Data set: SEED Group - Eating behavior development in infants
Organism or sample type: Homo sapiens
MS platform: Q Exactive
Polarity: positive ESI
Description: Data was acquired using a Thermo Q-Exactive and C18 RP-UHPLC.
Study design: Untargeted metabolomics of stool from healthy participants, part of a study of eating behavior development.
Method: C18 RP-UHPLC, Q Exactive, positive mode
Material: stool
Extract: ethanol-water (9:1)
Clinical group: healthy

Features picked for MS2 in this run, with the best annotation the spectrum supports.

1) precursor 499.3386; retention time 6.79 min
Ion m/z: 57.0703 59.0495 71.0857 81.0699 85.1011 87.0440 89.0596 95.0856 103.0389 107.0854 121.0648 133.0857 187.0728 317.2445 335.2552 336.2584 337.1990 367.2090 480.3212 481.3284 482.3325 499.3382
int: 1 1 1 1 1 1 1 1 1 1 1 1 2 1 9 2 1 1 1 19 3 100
ann: - - [C5H11+] [C6H9+] - [C4H7O2+] - [C7H11+] - - - - [C10H12NaO2+] [C19H34NaO2+] [C19H36NaO3+] - - - - [C29H46NaO4+ (loss of H2O)] - [C29H48NaO5+ (precursor)]
Annotation?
C29H48NaO5+; most likely C29H48O5 as [M+Na]+. No structure assigned. Class: Prenol lipids. (p = 0.97).
Chance of each structure for C29H48O5 [M+Na]+: CC1=C(C)C(=O)C(CCC(C)(O)CCCC(C)CCCC(C)CCCC(C)C(=O)O)=C(C)C1=O (0.21) | Cc1c(C)c2c(c(C)c1O)CCC(C)(CCCC(C)CCCC(C)(O)CCCC(C)C(=O)O)O2 (in silico) (0.09) | other (0.70)

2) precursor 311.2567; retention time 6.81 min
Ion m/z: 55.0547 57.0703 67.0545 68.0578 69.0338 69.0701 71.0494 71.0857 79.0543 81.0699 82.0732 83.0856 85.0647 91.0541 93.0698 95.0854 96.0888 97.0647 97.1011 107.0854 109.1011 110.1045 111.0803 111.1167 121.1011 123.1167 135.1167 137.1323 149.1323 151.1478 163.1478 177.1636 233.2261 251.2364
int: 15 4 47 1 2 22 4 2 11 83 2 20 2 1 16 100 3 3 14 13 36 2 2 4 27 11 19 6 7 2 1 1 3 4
ann: [C4H7+] [C4H9+] [C5H7+] - - [C5H9+] [C4H7O+] - [C6H7+] [C6H9+] - [C6H11+] - - [C7H9+] [C7H11+] - - [C7H13+] [C8H11+] [C8H13+] - - - [C9H13+] [C9H15+] [C10H15+] [C10H17+] [C11H17+] - - - - -
Identity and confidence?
The ion is C19H35O3+. Class: Fatty Acyls. (p = 1.00)

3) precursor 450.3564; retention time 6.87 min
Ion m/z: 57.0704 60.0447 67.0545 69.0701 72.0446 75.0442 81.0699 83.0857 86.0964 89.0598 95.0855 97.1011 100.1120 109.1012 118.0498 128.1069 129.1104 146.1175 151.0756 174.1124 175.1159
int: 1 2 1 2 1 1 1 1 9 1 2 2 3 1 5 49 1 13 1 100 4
ann: - - - - - - [C6H9+] [C6H11+] [C5H12N+] - [C7H11+] [C7H13+] - [C8H13+] - [C7H14NO+] - - - [C8H16NO3+] -
Identity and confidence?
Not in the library, but it fragments like FA 19:2 amide of leucine offset by +42.0106 = +C2H2O. Likely C27H47NO4, observed as [M+H]+. The scaffold is a hypothesis.

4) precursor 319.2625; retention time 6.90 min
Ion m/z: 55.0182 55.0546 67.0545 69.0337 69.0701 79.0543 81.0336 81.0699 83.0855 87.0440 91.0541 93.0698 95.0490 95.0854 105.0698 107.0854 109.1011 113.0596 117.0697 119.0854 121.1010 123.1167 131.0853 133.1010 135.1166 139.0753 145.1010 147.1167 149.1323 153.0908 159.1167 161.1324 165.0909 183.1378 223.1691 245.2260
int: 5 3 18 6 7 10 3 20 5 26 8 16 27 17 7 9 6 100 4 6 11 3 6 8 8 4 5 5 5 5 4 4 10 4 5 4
ann: [C3H3O+] - [C5H7+] [C4H5O+] [C5H9+] [C6H7+] - [C6H9+] [C6H11+] [C4H7O2+] [C7H7+] [C7H9+] [C6H7O+] [C7H11+] [C8H9+] [C8H11+] [C8H13+] [C6H9O2+] - [C9H11+] [C9H13+] - [C10H11+] - [C10H15+] - [C11H13+] [C11H15+] [C11H17+] [C9H13O2+] - [C12H17+] [C10H13O2+] - [C14H23O2+ (loss of C7H12)] -
Annotation?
The ion is C21H35O2+. (p = 1.00)

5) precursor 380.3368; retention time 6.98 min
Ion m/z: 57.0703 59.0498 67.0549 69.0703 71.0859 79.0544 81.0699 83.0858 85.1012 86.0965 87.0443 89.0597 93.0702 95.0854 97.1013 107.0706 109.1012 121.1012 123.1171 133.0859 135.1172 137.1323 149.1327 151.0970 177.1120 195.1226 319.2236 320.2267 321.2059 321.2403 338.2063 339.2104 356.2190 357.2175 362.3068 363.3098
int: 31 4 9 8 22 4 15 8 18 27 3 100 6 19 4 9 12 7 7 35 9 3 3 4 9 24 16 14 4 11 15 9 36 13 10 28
ann: [C4H9+] - [C5H7+] [C5H9+] [C5H11+] - [C6H9+] [C6H11+] [C6H13+] - - - [C7H9+] [C7H11+] - [C4H11O3+] [C8H13+] [C9H13+] [C9H15+] - [C10H15+] - - - - [C8H19O5+] - - - - - - - - - [C20H43O5+ (loss of NH3)]
What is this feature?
The ion is C20H46NO5+. Class: Organooxygen compounds. (p = 1.00)

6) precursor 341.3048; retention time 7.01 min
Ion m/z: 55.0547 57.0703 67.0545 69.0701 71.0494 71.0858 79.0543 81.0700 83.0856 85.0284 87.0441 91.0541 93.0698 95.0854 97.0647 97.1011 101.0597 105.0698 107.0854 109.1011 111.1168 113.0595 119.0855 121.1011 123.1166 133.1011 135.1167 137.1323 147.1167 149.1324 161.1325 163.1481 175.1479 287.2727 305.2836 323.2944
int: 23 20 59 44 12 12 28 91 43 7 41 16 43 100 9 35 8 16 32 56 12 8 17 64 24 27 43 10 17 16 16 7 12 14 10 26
ann: [C4H7+] [C4H9+] [C5H7+] [C5H9+] [C4H7O+] [C5H11+] [C6H7+] [C6H9+] [C6H11+] [C4H5O2+] [C4H7O2+] - [C7H9+] [C7H11+] [C6H9O+] [C7H13+] [C5H9O2+] - [C8H11+] [C8H13+] [C8H15+] [C6H9O2+] - [C9H13+] [C9H15+] - [C10H15+] [C10H17+] - [C11H17+] - [C12H19+] - - [C21H37O+ (loss of 2 H2O)] [C21H39O2+ (loss of H2O)]
What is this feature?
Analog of FA 22:1; mass difference +1.9793, +O -CH2. Ion C21H41O3+, neutral C21H40O3. Treat the relationship as a lead only.

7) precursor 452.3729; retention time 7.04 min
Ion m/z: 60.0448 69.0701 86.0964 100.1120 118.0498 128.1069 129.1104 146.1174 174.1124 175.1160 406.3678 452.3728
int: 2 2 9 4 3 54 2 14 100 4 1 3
ann: - - [C5H12N+] - - [C7H14NO+] - [C7H16NO2+] [C8H16NO3+] - - [C27H50NO4+ (precursor)]
What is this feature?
Formula only (level 4): ion C27H50NO4+; adduct uncertain.

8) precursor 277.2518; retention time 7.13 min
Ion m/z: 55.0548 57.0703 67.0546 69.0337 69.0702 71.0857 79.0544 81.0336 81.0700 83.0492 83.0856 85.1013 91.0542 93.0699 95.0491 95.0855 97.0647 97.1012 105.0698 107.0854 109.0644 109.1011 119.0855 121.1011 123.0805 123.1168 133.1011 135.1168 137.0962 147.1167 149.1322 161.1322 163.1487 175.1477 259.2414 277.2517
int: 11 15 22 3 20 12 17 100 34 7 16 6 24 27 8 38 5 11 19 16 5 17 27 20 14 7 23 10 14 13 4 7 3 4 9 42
ann: [C4H7+] [C4H9+] [C5H7+] - [C5H9+] [C5H11+] [C6H7+] [C5H5O+] [C6H9+] [C5H7O+] [C6H11+] [C6H13+] [C7H7+] [C7H9+] [C6H7O+] [C7H11+] [C6H9O+] [C7H13+] [C8H9+] [C8H11+] [C7H9O+] [C8H13+] [C9H11+] [C9H13+] [C8H11O+] [C9H15+] - [C10H15+] [C9H13O+] [C11H15+] [C11H17+] [C12H17+] - [C13H19+] [C19H31+ (loss of H2O)] [C19H33O+ (precursor)]
Which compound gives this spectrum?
The ion is C19H33O+. (p = 0.99)

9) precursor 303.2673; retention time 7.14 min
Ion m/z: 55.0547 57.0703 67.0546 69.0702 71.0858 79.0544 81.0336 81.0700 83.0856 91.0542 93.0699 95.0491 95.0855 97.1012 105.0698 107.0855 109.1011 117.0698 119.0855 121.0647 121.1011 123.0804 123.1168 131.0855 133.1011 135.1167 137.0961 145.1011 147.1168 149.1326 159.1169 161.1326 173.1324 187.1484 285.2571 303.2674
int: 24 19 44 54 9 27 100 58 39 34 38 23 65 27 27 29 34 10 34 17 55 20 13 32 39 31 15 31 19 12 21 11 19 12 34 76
ann: [C4H7+] [C4H9+] [C5H7+] [C5H9+] [C5H11+] [C6H7+] - [C6H9+] [C6H11+] [C7H7+] [C7H9+] - [C7H11+] [C7H13+] [C8H9+] [C8H11+] [C8H13+] [C9H9+] [C9H11+] - [C9H13+] - [C9H15+] [C10H11+] - [C10H15+] - [C11H13+] [C11H15+] [C11H17+] [C12H15+] [C12H17+] [C13H17+] [C14H19+] [C21H33+ (loss of H2O)] [C21H35O+ (precursor)]
Identity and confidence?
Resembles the [M+H-H2O]+ spectrum of FA 20:3 (m/z 289.2526); the precursor differs by +CH2. Ion formula C21H35O+. Reads as one more CH2 (methylated form or homolog). The scaffold is a hypothesis.

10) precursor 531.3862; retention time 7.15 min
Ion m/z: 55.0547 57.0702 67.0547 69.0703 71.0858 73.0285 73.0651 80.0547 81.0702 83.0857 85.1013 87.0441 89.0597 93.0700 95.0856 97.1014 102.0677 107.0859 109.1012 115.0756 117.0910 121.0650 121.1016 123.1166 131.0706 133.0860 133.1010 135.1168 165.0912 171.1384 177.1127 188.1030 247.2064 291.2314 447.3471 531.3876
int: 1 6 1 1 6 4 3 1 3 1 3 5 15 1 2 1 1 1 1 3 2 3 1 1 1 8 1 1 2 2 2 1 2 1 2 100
ann: [C4H7+] [C4H9+] [C5H7+] [C5H9+] [C5H11+] [C3H5O2+] [C4H9O+] - [C6H9+] [C6H11+] [C6H13+] [C4H7O2+] - [C7H9+] [C7H11+] [C7H13+] - [C8H11+] [C8H13+] [C6H11O2+] [C6H13O2+] [C8H9O+] [C9H13+] [C9H15+] [C6H11O3+] - - [C10H15+] [C10H13O2+] [C10H19O2+] - - [C17H27O+] [C19H31O2+] - [C27H56NaO8+ (precursor)]
What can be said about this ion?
C27H56NaO8+; most likely C27H56O8 as [M+Na]+. No structure assigned. Class: Organooxygen compounds. Another ion of the same compound would help confirm this. (p = 0.92)

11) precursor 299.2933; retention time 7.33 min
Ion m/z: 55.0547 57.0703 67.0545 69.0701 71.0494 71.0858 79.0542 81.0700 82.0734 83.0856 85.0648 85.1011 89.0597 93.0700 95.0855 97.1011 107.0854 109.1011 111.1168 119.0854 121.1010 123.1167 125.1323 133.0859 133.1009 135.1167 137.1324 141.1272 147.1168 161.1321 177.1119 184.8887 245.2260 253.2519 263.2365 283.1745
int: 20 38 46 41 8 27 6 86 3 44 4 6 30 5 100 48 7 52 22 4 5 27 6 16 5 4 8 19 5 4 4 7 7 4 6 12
ann: [C4H7+] [C4H9+] [C5H7+] [C5H9+] [C4H7O+] [C5H11+] [C6H7+] [C6H9+] - [C6H11+] - [C6H13+] - [C7H9+] [C7H11+] [C7H13+] [C8H11+] [C8H13+] [C8H15+] - [C9H13+] [C9H15+] [C9H17+] - - [C10H15+] [C10H17+] [C9H17O+] - - - - - [C17H33O+ (loss of C2H6O)] - -
What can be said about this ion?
C19H39O2+; most likely C19H38O2 as [M+H]+. No structure assigned. (p = 0.84).
Chance of each structure for C19H38O2 [M+H]+: nonadec-10-ene-1,2-diol, CCCCCCCCC=CCCCCCCCC(O)CO (0.07) | 10-hydroxynonadecan-2-one, CCCCCCCCCC(O)CCCCCCCC(C)=O (0.05) | other (0.88)

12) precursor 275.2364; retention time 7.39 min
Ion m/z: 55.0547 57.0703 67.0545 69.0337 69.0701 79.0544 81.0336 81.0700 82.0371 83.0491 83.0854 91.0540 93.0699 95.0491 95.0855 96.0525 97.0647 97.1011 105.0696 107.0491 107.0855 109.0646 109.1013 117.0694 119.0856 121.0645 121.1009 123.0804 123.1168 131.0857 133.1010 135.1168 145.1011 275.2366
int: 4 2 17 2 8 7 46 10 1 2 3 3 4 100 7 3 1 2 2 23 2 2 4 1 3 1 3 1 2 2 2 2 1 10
ann: - - [C5H7+] - [C5H9+] [C6H7+] [C5H5O+] [C6H9+] - - - - - [C6H7O+] [C7H11+] - - - - [C7H7O+] - - - - - - - - - - - - - [C19H31O+ (precursor)]
Annotation?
The ion is C19H31O+. (p = 0.99)
